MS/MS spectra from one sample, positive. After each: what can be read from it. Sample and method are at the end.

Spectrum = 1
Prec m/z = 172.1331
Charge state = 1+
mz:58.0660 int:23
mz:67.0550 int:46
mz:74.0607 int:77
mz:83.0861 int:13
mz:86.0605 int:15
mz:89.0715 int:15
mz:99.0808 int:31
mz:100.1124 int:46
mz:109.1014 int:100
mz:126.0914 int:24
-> The ion is C9H18NO2+. (p = 1.00). Retention 14.4 min.
Assigned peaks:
- 67.0550 = C5H7+
- 83.0861 = C6H11+ (loss of C3H7NO2)
- 99.0808 = C6H11O+ (loss of C3H7NO)
- 109.1014 = C8H13+ (loss of CH5NO2)

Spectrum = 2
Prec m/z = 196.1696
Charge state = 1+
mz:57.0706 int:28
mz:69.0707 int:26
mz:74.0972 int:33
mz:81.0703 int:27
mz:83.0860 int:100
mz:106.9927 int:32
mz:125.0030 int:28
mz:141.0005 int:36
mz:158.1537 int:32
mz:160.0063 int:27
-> The ion is C12H22NO+. (p = 0.99). Retention 14.4 min.
Assigned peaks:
- 57.0706 = C4H9+
- 69.0707 = C5H9+
- 74.0972 = C4H12N+
- 81.0703 = C6H9+
- 83.0860 = C6H11+
- 158.1537 = C9H20NO+ (loss of C3H2)

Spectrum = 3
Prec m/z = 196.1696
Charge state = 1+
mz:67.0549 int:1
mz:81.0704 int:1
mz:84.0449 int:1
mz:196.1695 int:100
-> The ion is C12H22NO+. (p = 1.00). Retention 14.4 min.
Assigned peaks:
- 67.0549 = C5H7+
- 81.0704 = C6H9+
- 84.0449 = C4H6NO+
- 196.1695 = C12H22NO+ precursor

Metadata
Organism listed for the study: Water
Preparation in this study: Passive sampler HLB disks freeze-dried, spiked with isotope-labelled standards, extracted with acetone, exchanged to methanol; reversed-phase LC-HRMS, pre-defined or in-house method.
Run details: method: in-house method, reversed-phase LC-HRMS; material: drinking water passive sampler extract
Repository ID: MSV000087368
